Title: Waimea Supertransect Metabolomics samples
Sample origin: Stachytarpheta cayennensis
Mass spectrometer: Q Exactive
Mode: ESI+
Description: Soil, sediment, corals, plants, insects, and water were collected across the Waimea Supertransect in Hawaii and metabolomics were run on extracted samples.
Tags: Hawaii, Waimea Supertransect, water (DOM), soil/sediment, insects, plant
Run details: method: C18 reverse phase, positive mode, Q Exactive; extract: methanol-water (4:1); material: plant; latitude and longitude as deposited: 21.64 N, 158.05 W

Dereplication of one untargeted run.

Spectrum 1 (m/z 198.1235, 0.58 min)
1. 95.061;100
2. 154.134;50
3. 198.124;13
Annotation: Composition C9H16N3O2+; not identified further.
Annotated peaks: 95.061 = C5H7N2+ | 154.134 = C8H16N3+ (loss of CO2) | 198.124 = precursor
Possible structures for C9H15N3O2 [M+H]+ (probability): Hercynine, C[N+](C)(C)C(Cc1cnc[nH]1)C(=O)[O-], p=36% | CC(CC(=O)O)NCCc1c[nH]cn1, p=3% | not listed, p=61%

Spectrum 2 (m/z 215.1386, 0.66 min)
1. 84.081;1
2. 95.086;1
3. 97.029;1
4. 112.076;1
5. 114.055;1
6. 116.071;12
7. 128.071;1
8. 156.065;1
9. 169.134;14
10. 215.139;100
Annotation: Likely formula C10H18N2O3 ([M+H]+, ion C10H19N2O3+). Likely class: Carboxylic acids and derivatives.
Annotated peaks: 84.081 = C5H10N+ | 97.029 = C5H5O2+ | 112.076 = C6H10NO+ | 114.055 = C5H8NO2+ | 116.071 = C5H10NO2+ (loss of C5H9NO) | 128.071 = C6H10NO2+ (loss of C4H9NO) | 156.065 = C7H10NO3+ (loss of C3H9N) | 169.134 = C9H17N2O+ (loss of CH2O2) | 215.139 = precursor
Possible structures for C10H18N2O3 [M+H]+ (probability): 1-[2-(propan-2-ylamino)acetyl]pyrrolidine-2-carboxylic acid, CC(C)NCC(=O)N1CCCC1C(=O)O, p=26% | H-Pro-Val-OH, CC(C)C(NC(=O)C1CCCN1)C(=O)O, p=10% | 1-[2-(propylamino)acetyl]pyrrolidine-2-carboxylic acid, CCCNCC(=O)N1CCCC1C(=O)O, p=5% | not listed, p=59%

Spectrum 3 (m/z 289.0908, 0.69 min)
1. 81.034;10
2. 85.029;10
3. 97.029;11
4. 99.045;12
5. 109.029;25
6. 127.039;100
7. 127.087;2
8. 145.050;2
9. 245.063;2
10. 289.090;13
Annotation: Composition C12H17O8+; not identified further.
Annotated peaks: 81.034 = C5H5O+ | 85.029 = C4H5O2+ | 97.029 = C5H5O2+ | 99.045 = C5H7O2+ | 109.029 = C6H5O2+ | 127.039 = C6H7O3+ | 289.090 = precursor

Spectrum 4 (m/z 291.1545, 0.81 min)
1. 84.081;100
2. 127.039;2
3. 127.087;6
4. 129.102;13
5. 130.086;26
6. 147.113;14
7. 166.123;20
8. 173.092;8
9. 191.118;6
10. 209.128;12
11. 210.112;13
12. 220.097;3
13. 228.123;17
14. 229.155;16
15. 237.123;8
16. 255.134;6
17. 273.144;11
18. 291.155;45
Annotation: Likely formula C12H22N2O6 ([M+H]+, ion C12H23N2O6+). Likely class: Carboxylic acids and derivatives.
Annotated peaks: 84.081 = C5H10N+ | 127.087 = C6H11N2O+ | 129.102 = C6H13N2O+ | 130.086 = C6H12NO2+ | 147.113 = C6H15N2O2+ | 166.123 = C10H16NO+ | 173.092 = C7H13N2O3+ | 191.118 = C11H15N2O+ | 209.128 = C11H17N2O2+ (loss of CH6O4) | 210.112 = C11H16NO3+ (loss of CH7NO3) | 228.123 = C11H18NO4+ (loss of CH5NO2) | 229.155 = C11H21N2O3+ (loss of CH2O3) | 237.123 = C12H17N2O3+ (loss of 3 H2O) | 273.144 = C12H21N2O5+ (loss of H2O) | 291.155 = precursor
Possible structures for C12H22N2O6 [M+H]+ (probability): CC(O)(CC(=O)O)CC(=O)NCCCCC(N)C(=O)O (in silico), p=16% | CC(O)(CC(=O)O)CC(=O)NC(CCCCN)C(=O)O, p=10% | not listed, p=74%

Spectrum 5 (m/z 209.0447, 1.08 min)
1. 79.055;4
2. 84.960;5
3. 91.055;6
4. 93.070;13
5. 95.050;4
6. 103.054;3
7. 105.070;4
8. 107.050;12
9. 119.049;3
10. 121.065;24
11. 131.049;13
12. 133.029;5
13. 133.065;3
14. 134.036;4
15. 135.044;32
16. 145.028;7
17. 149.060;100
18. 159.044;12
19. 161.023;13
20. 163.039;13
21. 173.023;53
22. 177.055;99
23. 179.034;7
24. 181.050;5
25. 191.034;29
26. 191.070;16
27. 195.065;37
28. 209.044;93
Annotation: Composition C10H9O5+; not identified further.
Annotated peaks: 79.055 = C6H7+ | 91.055 = C7H7+ | 93.070 = C7H9+ | 107.050 = C7H7O+ | 121.065 = C8H9O+ (loss of C2O4) | 131.049 = C9H7O+ (loss of CH2O4) | 133.029 = C8H5O2+ (loss of C2H4O3) | 135.044 = C8H7O2+ (loss of C2H2O3) | 145.028 = C9H5O2+ (loss of CH2O2 + H2O) | 161.023 = C9H5O3+ (loss of CH4O2) | 163.039 = C9H7O3+ (loss of CH2O2) | 179.034 = C9H7O4+ (loss of CH2O) | 181.050 = C9H9O4+ (loss of CO) | 191.034 = C10H7O4+ (loss of H2O) | 209.044 = precursor

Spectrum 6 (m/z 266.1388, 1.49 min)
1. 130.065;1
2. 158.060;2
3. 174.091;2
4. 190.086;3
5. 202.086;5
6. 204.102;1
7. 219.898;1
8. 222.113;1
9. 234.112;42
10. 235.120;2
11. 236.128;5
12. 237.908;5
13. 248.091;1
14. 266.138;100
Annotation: Composition C14H20NO4+; not identified further.
Annotated peaks: 174.091 = C11H12NO+ (loss of C3H8O3) | 190.086 = C11H12NO2+ (loss of C3H8O2) | 202.086 = C12H12NO2+ (loss of C2H8O2) | 234.112 = C13H16NO3+ (loss of CH4O) | 236.128 = C13H18NO3+ (loss of CH2O) | 266.138 = precursor
Possible structures for C14H19NO4 [M+H]+ (probability): COC(=O)C=Cc1ccc(N(CCO)CCO)cc1, p=18% | not listed, p=82%

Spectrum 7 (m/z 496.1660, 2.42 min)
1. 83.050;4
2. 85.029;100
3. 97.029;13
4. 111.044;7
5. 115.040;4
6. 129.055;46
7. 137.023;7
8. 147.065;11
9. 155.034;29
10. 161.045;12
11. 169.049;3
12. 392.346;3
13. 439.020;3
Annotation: Composition C19H30NO14+; not identified further.
Annotated peaks: 85.029 = C4H5O2+ | 97.029 = C5H5O2+ | 111.044 = C6H7O2+ | 115.040 = C5H7O3+ | 129.055 = C6H9O3+ | 137.023 = C7H5O3+ | 147.065 = C6H11O4+ | 155.034 = C7H7O4+ | 161.045 = C6H9O5+

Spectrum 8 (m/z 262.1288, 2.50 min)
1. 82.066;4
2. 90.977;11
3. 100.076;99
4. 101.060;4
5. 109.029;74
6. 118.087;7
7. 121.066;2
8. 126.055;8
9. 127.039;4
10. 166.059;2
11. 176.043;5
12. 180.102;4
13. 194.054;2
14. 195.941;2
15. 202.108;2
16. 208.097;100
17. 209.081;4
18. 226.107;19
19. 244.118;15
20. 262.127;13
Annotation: Likely formula C11H19NO6 ([M+H]+, ion C11H20NO6+).
Annotated peaks: 82.066 = C5H8N+ | 100.076 = C5H10NO+ | 101.060 = C5H9O2+ | 109.029 = C6H5O2+ | 118.087 = C5H12NO2+ | 126.055 = C6H8NO2+ | 180.102 = C10H14NO2+ (loss of CH6O4) | 208.097 = C11H14NO3+ (loss of 3 H2O) | 209.081 = C11H13O4+ (loss of 2 H2O + NH3) | 226.107 = C11H16NO4+ (loss of 2 H2O) | 244.118 = C11H18NO5+ (loss of H2O) | 262.127 = precursor
Possible structures for C11H19NO6 [M+H]+ (probability): CC(O)(CC(=O)O)CC(=O)NCCCCC(=O)O (in silico), p=14% | not listed, p=86%

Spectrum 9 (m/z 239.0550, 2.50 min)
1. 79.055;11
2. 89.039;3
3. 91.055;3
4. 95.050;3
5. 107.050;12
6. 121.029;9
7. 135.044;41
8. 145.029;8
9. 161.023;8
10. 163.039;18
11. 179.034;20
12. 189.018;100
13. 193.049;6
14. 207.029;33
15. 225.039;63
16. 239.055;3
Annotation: Likely formula C11H10O6 ([M+H]+, ion C11H11O6+).
Annotated peaks: 79.055 = C6H7+ | 107.050 = C7H7O+ | 121.029 = C7H5O2+ | 135.044 = C8H7O2+ | 145.029 = C9H5O2+ (loss of C2H6O4) | 161.023 = C9H5O3+ (loss of C2H6O3) | 163.039 = C9H7O3+ (loss of C2H4O3) | 179.034 = C9H7O4+ (loss of C2H4O2) | 193.049 = C10H9O4+ (loss of CH2O2) | 207.029 = C10H7O5+ (loss of CH4O) | 225.039 = C10H9O6+ (loss of CH2) | 239.055 = precursor
Possible structures for C11H10O6 [M+H]+ (probability): COC(=O)C1=CC2C(=O)OC1C1OC(=O)CC21, p=26% | COC(=O)C1=CC2OC(=O)C1C1CC(=O)OC21, p=7% | COC12OC3C4OC(=O)C1C4C1C3OC(=O)C12, p=7% | not listed, p=60%

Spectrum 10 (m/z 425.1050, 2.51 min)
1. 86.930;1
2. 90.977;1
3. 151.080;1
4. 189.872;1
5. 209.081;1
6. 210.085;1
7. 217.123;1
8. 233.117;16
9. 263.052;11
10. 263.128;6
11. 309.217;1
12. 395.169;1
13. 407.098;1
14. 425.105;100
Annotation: Level 4: C23H21O6S+.
Annotated peaks: 209.081 = C11H13O4+ | 263.052 = C17H11OS+ | 425.105 = precursor

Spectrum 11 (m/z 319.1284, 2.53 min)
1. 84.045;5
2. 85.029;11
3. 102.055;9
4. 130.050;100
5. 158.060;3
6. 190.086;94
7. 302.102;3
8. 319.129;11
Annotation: Likely formula C16H18N2O5 ([M+H]+, ion C16H19N2O5+). Likely class: Carboxylic acids and derivatives.
Annotated peaks: 84.045 = C4H6NO+ | 85.029 = C4H5O2+ | 102.055 = C4H8NO2+ | 130.050 = C5H8NO3+ | 190.086 = C11H12NO2+ | 319.129 = precursor

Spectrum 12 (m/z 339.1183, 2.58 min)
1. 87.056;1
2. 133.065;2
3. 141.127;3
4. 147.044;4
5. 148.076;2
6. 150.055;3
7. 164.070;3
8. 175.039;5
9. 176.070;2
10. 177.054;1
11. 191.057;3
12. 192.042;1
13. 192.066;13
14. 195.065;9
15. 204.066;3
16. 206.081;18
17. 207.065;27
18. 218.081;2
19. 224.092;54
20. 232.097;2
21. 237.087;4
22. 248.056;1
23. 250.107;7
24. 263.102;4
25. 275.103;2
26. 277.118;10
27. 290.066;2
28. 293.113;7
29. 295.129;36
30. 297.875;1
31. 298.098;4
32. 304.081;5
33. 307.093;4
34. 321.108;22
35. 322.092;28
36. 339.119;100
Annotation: Composition C15H19N2O7+; not identified further. Likely class: Carboxylic acids and derivatives.
Annotated peaks: 147.044 = C9H7O2+ | 150.055 = C8H8NO2+ | 164.070 = C9H10NO2+ | 175.039 = C10H7O3+ | 192.066 = C10H10NO3+ | 195.065 = C10H11O4+ | 204.066 = C11H10NO3+ | 206.081 = C11H12NO3+ | 207.065 = C11H11O4+ | 218.081 = C12H12NO3+ | 224.092 = C11H14NO4+ | 237.087 = C11H13N2O4+ | 250.107 = C13H16NO4+ (loss of C2H3NO3) | 263.102 = C13H15N2O4+ (loss of C2H4O3) | 277.118 = C14H17N2O4+ (loss of CH2O3) | 293.113 = C14H17N2O5+ (loss of CH2O2) | 295.129 = C14H19N2O5+ (loss of CO2) | 307.093 = C14H15N2O6+ (loss of CH4O) | 322.092 = C15H16NO7+ (loss of NH3) | 339.119 = precursor

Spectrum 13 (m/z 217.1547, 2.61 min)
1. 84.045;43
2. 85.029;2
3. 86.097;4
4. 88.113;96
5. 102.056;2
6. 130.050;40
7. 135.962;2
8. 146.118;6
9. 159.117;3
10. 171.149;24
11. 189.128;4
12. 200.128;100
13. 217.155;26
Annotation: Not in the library, but it fragments like Theanine (CCNC(=O)CCC(N)C(=O)O) offset by +42.0470 = +C3H6. 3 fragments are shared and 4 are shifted. That gives C10H20N2O3 ([M+H]+). The formula is firmer than the structure.
Annotated peaks: 84.045 = C4H6NO+ | 85.029 = C4H5O2+ | 88.113 = C5H14N+ | 130.050 = C5H8NO3+ (loss of C5H13N) | 171.149 = C9H19N2O+ (loss of CH2O2) | 200.128 = C10H18NO3+ (loss of NH3) | 217.155 = precursor

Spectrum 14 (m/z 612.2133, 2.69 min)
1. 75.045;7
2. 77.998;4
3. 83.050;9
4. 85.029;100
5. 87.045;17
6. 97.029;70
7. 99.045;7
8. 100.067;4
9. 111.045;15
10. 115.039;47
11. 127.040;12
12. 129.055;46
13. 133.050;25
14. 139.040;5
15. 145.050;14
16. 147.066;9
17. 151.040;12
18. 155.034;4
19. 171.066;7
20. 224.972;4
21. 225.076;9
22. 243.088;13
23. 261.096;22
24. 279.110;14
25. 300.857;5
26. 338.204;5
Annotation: Likely formula C24H34O17 ([M+NH4]+, ion C24H38NO17+). Likely class: Organooxygen compounds.
Annotated peaks: 75.045 = C3H7O2+ | 83.050 = C5H7O+ | 85.029 = C4H5O2+ | 87.045 = C4H7O2+ | 97.029 = C5H5O2+ | 99.045 = C5H7O2+ | 111.045 = C6H7O2+ | 115.039 = C5H7O3+ | 127.040 = C6H7O3+ | 129.055 = C6H9O3+ | 133.050 = C5H9O4+ | 139.040 = C7H7O3+ | 145.050 = C6H9O4+ | 147.066 = C6H11O4+ | 151.040 = C8H7O3+ | 155.034 = C7H7O4+ | 171.066 = C8H11O4+ | 224.972 = CH5O13+ | 225.076 = C11H13O5+ | 243.088 = C11H15O6+

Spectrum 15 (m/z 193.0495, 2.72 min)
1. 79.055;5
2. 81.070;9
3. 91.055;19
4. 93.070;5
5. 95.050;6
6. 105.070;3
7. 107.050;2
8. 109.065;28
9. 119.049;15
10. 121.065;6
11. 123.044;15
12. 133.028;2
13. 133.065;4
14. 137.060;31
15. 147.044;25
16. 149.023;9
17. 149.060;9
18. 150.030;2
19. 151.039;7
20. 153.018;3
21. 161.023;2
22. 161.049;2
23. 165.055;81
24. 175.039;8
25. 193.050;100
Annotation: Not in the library, but it fragments like a known compound (Cc1oc(=O)c2c(O)cc(O)c(C=O)c2c1C) offset by -42.0106 = -C2H2O. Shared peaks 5, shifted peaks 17. That gives C10H8O4 ([M+H]+). The scaffold is a hypothesis.
Annotated peaks: 79.055 = C6H7+ | 91.055 = C7H7+ | 93.070 = C7H9+ (loss of C3O4) | 95.050 = C6H7O+ (loss of C4H2O3) | 105.070 = C8H9+ (loss of C2O4) | 107.050 = C7H7O+ (loss of C3H2O3) | 109.065 = C7H9O+ (loss of C3O3) | 119.049 = C8H7O+ (loss of C2H2O3) | 121.065 = C8H9O+ (loss of C2O3) | 123.044 = C7H7O2+ (loss of C3H2O2) | 133.028 = C8H5O2+ (loss of C2H4O2) | 137.060 = C8H9O2+ (loss of C2O2) | 147.044 = C9H7O2+ (loss of CH2O2) | 149.023 = C8H5O3+ (loss of C2H4O) | 149.060 = C9H9O2+ (loss of CO2) | 151.039 = C8H7O3+ (loss of C2H2O) | 165.055 = C9H9O3+ (loss of CO) | 175.039 = C10H7O3+ (loss of H2O) | 193.050 = precursor

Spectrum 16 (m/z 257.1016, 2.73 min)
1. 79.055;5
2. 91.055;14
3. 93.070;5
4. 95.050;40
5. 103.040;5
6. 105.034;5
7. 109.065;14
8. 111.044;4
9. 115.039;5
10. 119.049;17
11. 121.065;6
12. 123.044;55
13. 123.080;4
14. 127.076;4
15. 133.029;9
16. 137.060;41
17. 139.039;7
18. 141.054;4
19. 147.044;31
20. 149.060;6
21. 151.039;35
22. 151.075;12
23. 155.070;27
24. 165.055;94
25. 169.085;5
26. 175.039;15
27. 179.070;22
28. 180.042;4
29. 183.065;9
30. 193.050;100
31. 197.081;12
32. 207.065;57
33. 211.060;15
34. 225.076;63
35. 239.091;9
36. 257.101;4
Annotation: Likely formula C12H16O6 ([M+H]+, ion C12H17O6+).
Annotated peaks: 79.055 = C6H7+ | 91.055 = C7H7+ | 93.070 = C7H9+ | 95.050 = C6H7O+ | 103.040 = C4H7O3+ | 105.034 = C7H5O+ | 109.065 = C7H9O+ | 115.039 = C5H7O3+ | 119.049 = C8H7O+ | 121.065 = C8H9O+ | 123.044 = C7H7O2+ | 133.029 = C8H5O2+ | 137.060 = C8H9O2+ | 139.039 = C7H7O3+ | 147.044 = C9H7O2+ | 149.060 = C9H9O2+ | 151.039 = C8H7O3+ | 151.075 = C9H11O2+ | 155.070 = C8H11O3+ | 165.055 = C9H9O3+ (loss of C3H8O3) | 175.039 = C10H7O3+ (loss of C2H10O3) | 179.070 = C10H11O3+ (loss of C2H6O3) | 183.065 = C9H11O4+ (loss of C3H6O2) | 193.050 = C10H9O4+ (loss of C2H8O2) | 197.081 = C10H13O4+ (loss of C2H4O2) | 207.065 = C11H11O4+ (loss of CH6O2) | 211.060 = C10H11O5+ (loss of C2H6O) | 225.076 = C11H13O5+ (loss of CH4O) | 239.091 = C12H15O5+ (loss of H2O) | 257.101 = precursor

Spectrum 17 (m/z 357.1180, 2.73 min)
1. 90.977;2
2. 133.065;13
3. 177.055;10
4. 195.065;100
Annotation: Likely formula C16H20O9 ([M+H]+, ion C16H21O9+).
Annotated peaks: 133.065 = C9H9O+ | 177.055 = C10H9O3+ | 195.065 = C10H11O4+
Possible structures for C16H20O9 [M+H]+ (probability): Gentiopicroside, C=CC1C2=CCOC(=O)C2=COC1OC1OC(CO)C(O)C(O)C1O, p=26% | Feruloyl Hexoside, COc1cc(C=CC(=O)OC2OC(CO)C(O)C(O)C2O)ccc1O, p=4% | not listed, p=70%

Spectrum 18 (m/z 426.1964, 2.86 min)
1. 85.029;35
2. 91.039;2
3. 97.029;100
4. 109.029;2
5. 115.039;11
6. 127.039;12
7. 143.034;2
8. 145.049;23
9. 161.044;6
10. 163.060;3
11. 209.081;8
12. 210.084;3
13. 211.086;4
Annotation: Likely formula C17H28O11 ([M+NH4]+, ion C17H32NO11+).
Annotated peaks: 85.029 = C4H5O2+ | 97.029 = C5H5O2+ | 115.039 = C5H7O3+ | 127.039 = C6H7O3+ | 145.049 = C6H9O4+ | 161.044 = C6H9O5+ | 209.081 = C11H13O4+
